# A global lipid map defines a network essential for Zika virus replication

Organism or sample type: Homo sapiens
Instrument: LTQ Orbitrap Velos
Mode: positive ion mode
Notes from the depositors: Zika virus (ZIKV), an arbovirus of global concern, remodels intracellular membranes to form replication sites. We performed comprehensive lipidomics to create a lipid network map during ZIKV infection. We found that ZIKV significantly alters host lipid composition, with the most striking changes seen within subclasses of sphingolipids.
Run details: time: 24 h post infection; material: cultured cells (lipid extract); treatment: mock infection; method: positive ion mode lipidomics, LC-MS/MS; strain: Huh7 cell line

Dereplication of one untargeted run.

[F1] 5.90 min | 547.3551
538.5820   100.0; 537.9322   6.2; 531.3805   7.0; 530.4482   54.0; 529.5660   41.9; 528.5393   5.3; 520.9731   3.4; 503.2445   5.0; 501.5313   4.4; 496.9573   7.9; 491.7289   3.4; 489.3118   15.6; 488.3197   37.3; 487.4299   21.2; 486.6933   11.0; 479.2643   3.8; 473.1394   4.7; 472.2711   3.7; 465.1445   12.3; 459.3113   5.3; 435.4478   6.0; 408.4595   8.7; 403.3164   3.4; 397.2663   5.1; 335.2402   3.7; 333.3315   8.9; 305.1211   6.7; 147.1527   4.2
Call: No confident match or formula.

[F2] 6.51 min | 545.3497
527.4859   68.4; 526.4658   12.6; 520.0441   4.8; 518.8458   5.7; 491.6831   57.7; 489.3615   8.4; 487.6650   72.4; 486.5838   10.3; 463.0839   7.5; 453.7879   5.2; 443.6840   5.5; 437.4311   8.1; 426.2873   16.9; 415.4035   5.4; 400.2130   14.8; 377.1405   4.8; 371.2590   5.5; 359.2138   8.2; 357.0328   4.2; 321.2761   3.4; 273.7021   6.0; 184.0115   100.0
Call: No confident match or formula.

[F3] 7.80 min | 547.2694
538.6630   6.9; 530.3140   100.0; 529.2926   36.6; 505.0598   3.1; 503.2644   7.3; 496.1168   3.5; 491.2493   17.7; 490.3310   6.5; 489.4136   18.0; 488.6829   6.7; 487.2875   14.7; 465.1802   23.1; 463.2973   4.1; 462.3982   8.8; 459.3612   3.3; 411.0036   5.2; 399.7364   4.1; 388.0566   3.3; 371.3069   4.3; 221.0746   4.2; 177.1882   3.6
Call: No confident match or formula.

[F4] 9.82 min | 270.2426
229.1807   6.2; 228.1958   63.7 (C13H26NO2+ loss of C3H6); 211.1693   51.9 (C13H23O2+ loss of C3H9N); 193.1585   85.1 (C13H21O+ loss of C3H11NO); 175.1482   100.0 (C13H19+ loss of C3H13NO2); 158.1539   3.7; 151.1482   14.1 (C11H19+ loss of C5H13NO2); 151.1122   4.2; 149.1326   7.4; 147.1170   5.3 (C11H15+ loss of C5H17NO2); 137.0960   7.2 (C9H13O+ loss of C7H19NO); 135.1173   5.5 (C10H15+ loss of C6H17NO2); 133.1013   9.6 (C10H13+ loss of C6H19NO2); 129.0911   7.9 (C7H13O2+ loss of C9H19N); 128.9536   5.5; 123.1161   4.1 (C9H15+ loss of C7H17NO2); 123.0804   4.0 (C8H11O+ loss of C8H21NO); 121.1011   4.5 (C9H13+ loss of C7H19NO2); 119.0855   7.6 (C9H11+ loss of C7H21NO2); 115.0749   3.5; 111.1165   5.3 (C8H15+ loss of C8H17NO2); 111.0802   5.5 (C7H11O+ loss of C9H21NO); 109.1011   30.0 (C8H13+ loss of C8H19NO2); 107.0855   3.6; 105.0694   3.6; 97.1009   12.8 (C7H13+ loss of C9H19NO2); 97.0646   3.8; 95.0854   25.6 (C7H11+ loss of C9H21NO2)
Call: Ion formula C16H32NO2+; adduct and structure open.

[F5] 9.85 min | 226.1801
226.1801   100.0 (C13H24NO2+ (precursor)); 209.1535   30.3 (C13H21O2+ loss of NH3); 208.1695   25.9 (C13H22NO+ loss of H2O); 198.1854   5.9 (C12H24NO+ loss of CO); 191.1431   17.2 (C13H19O+ loss of H2O + NH3); 181.1586   5.8 (C12H21O+ loss of CH3NO); 180.1746   9.9 (C12H22N+ loss of CH2O2); 173.1324   40.3 (C13H17+ loss of 2 H2O + NH3); 167.1543   7.5; 166.1589   2.6 (C11H20N+ loss of C2H4O2); 163.1481   21.2 (C12H19+ loss of CH5NO2); 149.1325   5.3 (C11H17+ loss of C2H7NO2); 147.1170   3.8 (C11H15+ loss of C2H9NO2); 141.1272   2.3 (C9H17O+ loss of C4H7NO); 140.1435   1.8 (C9H18N+ loss of C4H6O2); 135.1172   1.8 (C10H15+ loss of C3H9NO2); 131.0856   5.7 (C10H11+ loss of C3H13NO2); 125.0958   1.5; 123.1167   2.5 (C9H15+ loss of C4H9NO2); 121.1011   4.6 (C9H13+ loss of C4H11NO2); 111.0804   4.2 (C7H11O+ loss of C6H13NO); 109.1009   2.4 (C8H13+ loss of C5H11NO2); 107.0854   9.6 (C8H11+ loss of C5H13NO2); 100.1119   6.7 (C6H14N+ loss of C7H10O2); 97.1009   1.5; 97.0645   2.2 (C6H9O+ loss of C7H15NO); 95.0852   11.7 (C7H11+ loss of C6H13NO2); 93.0697   3.2 (C7H9+ loss of C6H15NO2)
Call: Ion formula C13H24NO2+; adduct and structure open.

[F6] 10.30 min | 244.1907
244.1912   10.2 (C13H26NO3+ (precursor)); 227.1644   39.2 (C13H23O3+ loss of NH3); 209.1537   3.5; 198.1853   14.2 (C12H24NO+ loss of CH2O2); 181.1587   100.0 (C12H21O+ loss of CH5NO2); 163.1482   99.6 (C12H19+ loss of CH7NO3); 139.1118   3.0; 135.1169   3.0; 125.0961   4.8 (C8H13O+ loss of C5H13NO2); 123.1168   3.6; 121.1011   15.1 (C9H13+ loss of C4H13NO3); 111.1167   5.9 (C8H15+ loss of C5H11NO3); 111.0804   7.0 (C7H11O+ loss of C6H15NO2); 109.1011   3.4; 107.0854   9.9 (C8H11+ loss of C5H15NO3); 97.1010   23.0 (C7H13+ loss of C6H13NO3); 97.0646   4.0 (C6H9O+ loss of C7H17NO2); 95.0853   9.3 (C7H11+ loss of C6H15NO3)
Call: Ion formula C13H26NO3+; adduct and structure open.

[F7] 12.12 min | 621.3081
621.3100   100.0 (C33H51O7P2+ (precursor)); 565.2474   10.4 (C29H43O7P2+ loss of C4H8); 509.1852   89.2 (C25H35O7P2+ loss of C8H16); 453.1227   39.4 (C21H27O7P2+ loss of C12H24); 433.1538   24.1 (C19H31O7P2+ loss of C14H20); 397.0600   5.0 (C17H19O7P2+); 377.0912   4.3 (C15H23O7P2+); 335.1771   22.8 (C19H28O3P+); 297.1250   4.0 (C15H22O4P+); 279.1145   40.8 (C15H20O3P+); 271.2056   35.5 (C19H27O+); 243.1742   5.4 (C17H23O+); 241.1950   2.7; 241.0622   3.0; 223.0519   29.7 (C11H12O3P+); 215.1430   18.9 (C15H19O+); 213.1637   6.5 (C16H21+); 193.0411   5.6; 159.0803   5.4 (C11H11O+)
Call: C33H51O7P2+; most likely C33H50O7P2 as [M+H]+. No structure assigned. Class: Benzene and substituted derivatives.
Chance of each structure for C33H50O7P2 [M+H]+: CC(C)(C)c1ccc(OP2OCC3(CO2)COP(=O)(Oc2ccc(C(C)(C)C)cc2C(C)(C)C)OC3)c(C(C)(C)C)c1 30%; CC(C)(C)c1ccc(OP2(=O)OCC3(CO2)COP(=O)(c2ccc(C(C)(C)C)cc2C(C)(C)C)OC3)c(C(C)(C)C)c1 (in silico) 4%; other 66%

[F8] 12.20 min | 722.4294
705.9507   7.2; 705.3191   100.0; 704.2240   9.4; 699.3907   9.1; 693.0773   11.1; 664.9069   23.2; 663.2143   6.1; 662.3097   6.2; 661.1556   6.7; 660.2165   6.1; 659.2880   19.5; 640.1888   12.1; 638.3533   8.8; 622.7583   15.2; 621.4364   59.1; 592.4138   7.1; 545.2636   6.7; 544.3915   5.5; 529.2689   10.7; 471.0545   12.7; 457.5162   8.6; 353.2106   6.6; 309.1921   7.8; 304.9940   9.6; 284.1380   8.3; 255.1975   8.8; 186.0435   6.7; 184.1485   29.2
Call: No confident match or formula.

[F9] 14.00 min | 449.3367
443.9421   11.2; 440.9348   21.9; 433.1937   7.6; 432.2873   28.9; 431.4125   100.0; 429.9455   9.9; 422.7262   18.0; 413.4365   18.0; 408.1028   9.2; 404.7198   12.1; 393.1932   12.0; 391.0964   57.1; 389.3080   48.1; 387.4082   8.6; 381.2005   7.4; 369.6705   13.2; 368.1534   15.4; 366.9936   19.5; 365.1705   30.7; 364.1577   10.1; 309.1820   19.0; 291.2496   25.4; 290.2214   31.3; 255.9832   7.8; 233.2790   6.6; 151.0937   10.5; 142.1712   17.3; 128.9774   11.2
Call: No annotation.

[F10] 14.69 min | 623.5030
623.5035   100.0 (C41H67O4+ (precursor)); 313.2739   15.4 (C19H37O3+); 239.2370   16.2 (C16H31O+); 201.1640   11.5 (C15H21+); 173.1324   8.7 (C13H17+); 171.1169   8.6 (C13H15+); 161.1324   8.4 (C12H17+); 159.1169   17.2 (C12H15+); 157.1013   10.4 (C12H13+); 147.1166   9.3 (C11H15+); 145.1013   24.1 (C11H13+); 143.0855   13.1 (C11H11+); 137.1328   6.7 (C10H17+); 135.1167   8.1 (C10H15+); 133.1011   20.3 (C10H13+); 131.0856   39.3 (C10H11+); 129.0699   12.1 (C10H9+); 123.1168   16.4 (C9H15+); 121.1010   12.8 (C9H13+); 119.0854   31.5 (C9H11+); 117.0699   26.3 (C9H9+); 109.1011   37.1 (C8H13+); 107.0853   16.2 (C8H11+); 105.0697   28.4 (C8H9+); 97.1009   11.4 (C7H13+); 95.0853   53.4 (C7H11+); 93.0696   30.7 (C7H9+); 91.0539   38.2 (C7H7+)
Call: Ion formula C41H67O4+; adduct and structure open. Class: Glycerolipids.

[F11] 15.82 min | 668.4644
361.2737   100.0 (C23H37O3+); 308.1986   27.3 (C14H31NO4P+); 269.2263   6.8 (C20H29+); 210.2216   8.7 (C14H28N+); 203.1794   12.8 (C15H23+); 171.1172   3.1; 133.1012   4.9 (C10H13+); 131.0856   4.0 (C10H11+); 129.0547   6.6 (C6H9O3+); 121.1013   3.4; 119.0855   6.4 (C9H11+); 107.0853   3.3; 105.0697   3.3; 95.0852   4.0 (C7H11+); 93.0697   3.1; 91.0539   3.1
Call: Ion formula C37H67NO7P+; adduct and structure open.

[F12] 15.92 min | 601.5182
601.5190   100.0 (C39H69O4+ (precursor)); 313.2744   3.0 (C19H37O3+); 289.2529   6.0 (C20H33O+); 271.2427   4.1 (C20H31+); 239.2372   12.6 (C16H31O+); 177.1637   6.5 (C13H21+); 175.1482   3.1 (C13H19+); 163.1483   15.6 (C12H19+); 161.1327   5.1 (C12H17+); 159.1169   3.2 (C12H15+); 149.1326   6.4 (C11H17+); 147.1168   4.1 (C11H15+); 145.1017   3.5 (C11H13+); 137.1328   5.6 (C10H17+); 135.1170   11.5 (C10H15+); 133.1013   5.5 (C10H13+); 131.0857   4.3 (C10H11+); 123.1169   12.3 (C9H15+); 121.1012   19.7 (C9H13+); 119.0855   6.1 (C9H11+); 111.1166   3.8 (C8H15+); 109.1011   23.7 (C8H13+); 107.0854   17.1 (C8H11+); 105.0698   4.4 (C8H9+); 97.1010   9.9 (C7H13+); 95.0854   35.2 (C7H11+); 93.0697   22.8 (C7H9+); 91.0540   5.6 (C7H7+)
Call: C39H69O4+; most likely C39H70O5 as [M+H-H2O]+. No structure assigned. Class: Glycerolipids.

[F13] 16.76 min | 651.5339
651.5344   100.0 (C43H71O4+ (precursor)); 341.3047   19.1 (C21H41O3+); 267.2675   11.7 (C18H35O+); 201.1640   12.4 (C15H21+); 173.1322   12.8 (C13H17+); 171.1165   12.8 (C13H15+); 161.1323   14.4 (C12H17+); 159.1167   20.3 (C12H15+); 157.1011   16.2 (C12H13+); 147.1169   16.5 (C11H15+); 145.1012   36.7 (C11H13+); 143.0857   17.1 (C11H11+); 137.1325   10.7 (C10H17+); 133.1010   28.5 (C10H13+); 131.0856   63.1 (C10H11+); 129.0700   21.2 (C10H9+); 123.1167   23.0 (C9H15+); 121.1012   19.9 (C9H13+); 119.0855   51.2 (C9H11+); 117.0699   43.2 (C9H9+); 111.1166   14.5 (C8H15+); 109.1011   50.5 (C8H13+); 107.0854   27.6 (C8H11+); 105.0697   43.6 (C8H9+); 97.1010   24.2 (C7H13+); 95.0853   71.4 (C7H11+); 93.0697   43.5 (C7H9+); 91.0540   59.5 (C7H7+)
Call: C43H71O4+; most likely C43H72O5 as [M+H-H2O]+. No structure assigned. Class: Glycerolipids.

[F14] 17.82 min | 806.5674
747.5257   4.9; 746.5124   10.9 (C43H73NO7P+ loss of C3H8O); 719.4852   14.4 (C41H70NO7P+•); 184.0746   100.0 (C12H10NO+)
Call: PC 38:6, C46H80NO8P, [M+H]+; phosphatidylcholine by its class-specific fragments.

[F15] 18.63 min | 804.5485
804.5516   5.2 (C44H80NNaO8P+ (precursor)); 745.4782   19.3 (C41H71NaO8P+ loss of C3H9N); 621.4854   100.0; 599.5039   15.7 (C39H67O4+); 489.2378   4.1 (C25H39NaO6P+); 313.2739   6.9 (C19H37O3+); 146.9819   43.8 (C2H5NaO4P+)
Call: C44H80NNaO8P+; most likely C44H80NO8P as [M+Na]+. No structure assigned.

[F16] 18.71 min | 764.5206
623.5035   100.0 (C41H67O4+ loss of C2H8NO4P); 385.2747   5.0 (C25H37O3+); 354.2793   8.0 (C24H36NO+); 313.2741   13.0 (C19H37O3+); 282.2787   3.4; 239.2370   8.6 (C16H31O+); 201.1638   3.8; 159.1166   4.7 (C12H15+); 147.1171   3.0; 145.1013   6.6 (C11H13+); 143.0856   3.3; 133.1012   6.7 (C10H13+); 131.0856   10.9 (C10H11+); 129.0697   3.5; 123.1168   5.9 (C9H15+); 121.1012   3.9; 119.0854   8.8 (C9H11+); 117.0699   7.7 (C9H9+); 109.1011   9.4 (C8H13+); 107.0853   5.2 (C8H11+); 105.0697   7.3 (C8H9+); 97.1010   3.4; 95.0853   14.6 (C7H11+); 93.0696   8.5 (C7H9+); 91.0539   11.2 (C7H7+)
Call: Level 3: PE 38:6 | C43H74NO8P | [M+H]+. Only the total of carbons and double bonds is known.

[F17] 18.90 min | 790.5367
649.5186   100.0 (C43H69O4+ loss of C2H8NO4P); 605.5494   11.9 (C39H73O4+ loss of C6H4NO4P); 385.2744   5.4 (C25H37O3+); 354.2791   5.9 (C24H36NO+); 339.2890   9.5 (C21H39O3+); 265.2522   12.4 (C18H33O+); 247.2416   4.6 (C18H31+); 201.1638   3.2; 184.0733   6.9 (C5H15NO4P+); 159.1167   3.9; 149.1324   4.3 (C11H17+); 145.1012   5.8 (C11H13+); 135.1168   8.5 (C10H15+); 133.1012   5.5 (C10H13+); 131.0854   8.1 (C10H11+); 123.1169   3.2; 121.1011   9.7 (C9H13+); 119.0854   7.0 (C9H11+); 117.0698   5.9 (C9H9+); 109.1011   8.7 (C8H13+); 107.0853   6.0 (C8H11+); 105.0696   5.9 (C8H9+); 97.1009   6.0 (C7H13+); 95.0852   11.5 (C7H11+); 93.0697   7.7 (C7H9+); 91.0539   7.7 (C7H7+)
Call: Ion formula C45H77NO8P+; adduct and structure open.

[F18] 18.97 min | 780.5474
780.5511   29.6 (C42H80NNaO8P+ (precursor)); 721.4780   52.8 (C39H71NaO8P+ loss of C3H9N); 597.4851   100.0; 575.5035   33.2 (C37H67O4+); 184.0734   41.7; 146.9819   66.1 (C2H5NaO4P+)
Call: C42H80NNaO8P+; most likely C42H80NO8P as [M+Na]+. No structure assigned. Class: Glycerophospholipids.

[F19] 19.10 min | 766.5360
625.5189   100.0 (C41H69O4+ loss of C2H8NO4P); 393.3000   5.3 (C24H41O4+); 361.2743   3.5; 339.2893   66.6 (C21H39O3+); 330.2794   7.6 (C22H36NO+); 269.2265   3.5; 265.2525   10.4 (C18H33O+); 247.2420   3.4; 203.1795   13.1 (C15H23+); 149.1326   3.3; 147.1170   3.5; 135.1169   5.7 (C10H15+); 133.1012   6.4 (C10H13+); 131.0856   3.8; 123.1169   3.1; 121.1012   6.1 (C9H13+); 119.0855   8.4 (C9H11+); 117.0698   3.1; 109.1011   7.3 (C8H13+); 107.0854   3.7; 105.0697   5.0 (C8H9+); 97.1010   4.1 (C7H13+); 95.0853   11.0 (C7H11+); 93.0697   4.6 (C7H9+); 91.0540   6.1 (C7H7+)
Call: Lipid: PE 38:5 (C43H76NO8P, [M+H]+). Only the total of carbons and double bonds is known.

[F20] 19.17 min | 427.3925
427.3934   100.0 (C30H51O+ (precursor)); 409.3829   86.6 (C30H49+ loss of H2O); 353.3205   4.7 (C26H41+ loss of C4H10O); 287.2731   4.4 (C21H35+ loss of C9H16O); 233.2264   4.1 (C17H29+ loss of C13H22O); 231.2107   5.4 (C17H27+ loss of C13H24O); 229.1951   13.0 (C17H25+ loss of C13H26O); 217.1950   5.5 (C16H25+); 215.1795   15.0 (C16H23+); 203.1793   5.5 (C15H23+); 191.1796   7.7 (C14H23+); 189.1637   6.8 (C14H21+); 187.1482   4.1 (C14H19+); 179.1431   14.8 (C12H19O+); 177.1638   7.6 (C13H21+); 175.1481   5.8 (C13H19+); 163.1482   11.2 (C12H19+); 161.1325   10.5 (C12H17+); 149.1325   12.5 (C11H17+); 147.1170   6.3 (C11H15+); 137.1325   9.8 (C10H17+); 135.1169   9.0 (C10H15+); 133.1013   4.1 (C10H13+); 123.1168   12.1 (C9H15+); 121.1011   7.4 (C9H13+); 109.1011   14.9 (C8H13+); 107.0854   4.5 (C8H11+); 95.0853   11.5 (C7H11+)
Call: C30H51O+; most likely C30H50O as [M+H]+. No structure assigned. Class: Prenol lipids.
Chance of each structure for C30H50O [M+H]+: obtusifoliol, C=C(CCC(C)C1CCC2(C)C3=C(CCC12C)C1(C)CCC(O)C(C)C1CC3)C(C)C 12%; cycloartenol, CC(C)=CCCC(C)C1CCC2(C)C3CCC4C(C)(C)C(O)CCC45CC35CCC12C 7%; lanosterol, CC(C)=CCCC(C)C1CCC2(C)C3=C(CCC12C)C1(C)CCC(O)C(C)(C)C1CC3 6%; Citrostadienol, CC=C(CCC(C)C1CCC2C3=CCC4C(C)C(O)CCC4(C)C3CCC21C)C(C)C 6%; C=C(CCC=C(C)CCC=C(C)C)C1CCC2C1(C)CCC1C(C)(C)C(O)CCC12C 4%; other 65%

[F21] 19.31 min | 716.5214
575.5027   100.0 (C37H67O4+ loss of C2H8NO4P); 339.2890   10.4 (C21H39O3+); 265.2524   5.9 (C18H33O+); 237.2212   3.4; 219.2106   4.5 (C16H27+); 184.0733   11.9 (C5H15NO4P+); 135.1168   6.8 (C10H15+); 123.1167   4.5 (C9H15+); 121.1011   6.7 (C9H13+); 109.1010   5.6 (C8H13+); 97.1009   3.7; 95.0852   7.5 (C7H11+)
Call: Ion formula C39H75NO8P+; adduct and structure open.

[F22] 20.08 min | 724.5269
364.2612   39.5 (C18H39NO4P+); 361.2738   100.0 (C23H37O3+); 284.2951   3.2; 269.2264   9.2 (C20H29+); 266.2842   25.6 (C18H36N+); 203.1795   22.1 (C15H23+); 189.1638   3.1; 185.1324   4.8 (C14H17+); 175.1481   4.5 (C13H19+); 171.1169   5.7 (C13H15+); 161.1327   4.6 (C12H17+); 159.1167   3.6; 157.1012   6.6 (C12H13+); 147.1169   7.1 (C11H15+); 145.1012   5.0 (C11H13+); 135.1169   5.8 (C10H15+); 133.1012   13.2 (C10H13+); 131.0856   8.6 (C10H11+); 129.0547   13.8 (C6H9O3+); 121.1012   10.5 (C9H13+); 119.0855   17.1 (C9H11+); 117.0698   5.9 (C9H9+); 109.1011   5.3 (C8H13+); 107.0854   7.9 (C8H11+); 105.0697   10.6 (C8H9+); 97.0645   4.3 (C6H9O+); 95.0853   11.4 (C7H11+); 93.0697   8.9 (C7H9+)
Call: Ion formula C41H75NO7P+; adduct and structure open. Class: Glycerophospholipids.
